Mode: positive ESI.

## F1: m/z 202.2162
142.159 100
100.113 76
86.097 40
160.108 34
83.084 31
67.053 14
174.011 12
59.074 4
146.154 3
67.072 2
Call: C12H28NO+; most likely C12H27NO as [M+H]+. No structure assigned. Class: Organonitrogen compounds. Estimated probability 0.90. Retention 5175 s.
Assigned peaks: 67.053 C5H7+; 86.097 C5H12N+; 100.113 C6H14N+; 142.159 C9H20N+
Ranked candidates for C12H27NO [M+H]+: 4-(dibutylamino)butan-2-ol, CCCCN(CCCC)CCC(C)O (in silico), p=11%; other, p=89%

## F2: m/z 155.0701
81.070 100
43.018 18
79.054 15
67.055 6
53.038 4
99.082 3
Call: The ion is C8H11O3+. Estimated probability 1.00. Retention 5489 s.
Assigned peaks: 43.018 C2H3O+; 67.055 C5H7+; 79.054 C6H7+; 81.070 C6H9+

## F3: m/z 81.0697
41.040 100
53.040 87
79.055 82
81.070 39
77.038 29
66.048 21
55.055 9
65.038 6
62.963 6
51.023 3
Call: Ion formula probably C6H9+. Estimated probability 0.73. Retention 6454 s.
Assigned peaks: 41.040 C3H5+; 53.040 C4H5+; 55.055 C4H7+; 65.038 C5H5+; 81.070 C6H9+ precursor

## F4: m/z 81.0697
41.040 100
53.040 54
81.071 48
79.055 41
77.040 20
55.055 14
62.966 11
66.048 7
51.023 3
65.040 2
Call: Ion formula probably C6H9+. Estimated probability 0.73. Retention 6497 s.
Assigned peaks: 41.040 C3H5+; 53.040 C4H5+; 55.055 C4H7+; 81.071 C6H9+ precursor

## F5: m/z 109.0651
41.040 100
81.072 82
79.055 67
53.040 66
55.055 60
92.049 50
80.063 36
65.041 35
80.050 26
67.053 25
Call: C7H9O+; most likely C7H8O as [M+H]+. No structure assigned. Estimated probability 0.79. Retention 6634 s.
Assigned peaks: 41.040 C3H5+; 53.040 C4H5+; 55.055 C4H7+; 67.053 C5H7+; 79.055 C6H7+; 81.072 C6H9+

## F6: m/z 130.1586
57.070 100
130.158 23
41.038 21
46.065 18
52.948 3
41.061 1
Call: The ion is C8H20N+. Class: Organonitrogen compounds. Estimated probability 0.98. Retention 7110 s.
Assigned peaks: 41.038 C3H5+; 46.065 C2H8N+; 57.070 C4H9+; 130.158 C8H20N+ precursor

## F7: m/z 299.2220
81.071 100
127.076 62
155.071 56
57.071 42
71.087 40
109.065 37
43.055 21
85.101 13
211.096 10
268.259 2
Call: C17H31O4+; most likely C17H30O4 as [M+H]+. No structure assigned. Estimated probability 0.99. Retention 7112 s.
Assigned peaks: 43.055 C3H7+; 57.071 C4H9+; 71.087 C5H11+; 81.071 C6H9+; 85.101 C6H13+; 109.065 C7H9O+; 127.076 C7H11O2+; 155.071 C8H11O3+
Ranked candidates for C17H30O4 [M+H]+: 2-(7-methyloctoxycarbonyl)cyclohexane-1-carboxylic acid, CC(C)CCCCCCOC(=O)C1CCCCC1C(=O)O (in silico), p=7%; Mono-isononyl-cyclohexane-1,2-dicarboxylate, CCCCC(C)CCCOC(=O)C1CCCCC1C(=O)O, p=5%; other, p=88%

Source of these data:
Organism or sample type: Homo sapiens
Acquired on: 6545 Q-TOF LC/MS
Dose: 10 uL injection
Gradient duration: 120 min
Project: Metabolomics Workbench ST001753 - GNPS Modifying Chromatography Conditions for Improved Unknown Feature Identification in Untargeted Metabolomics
Tags: GNPS
MassIVE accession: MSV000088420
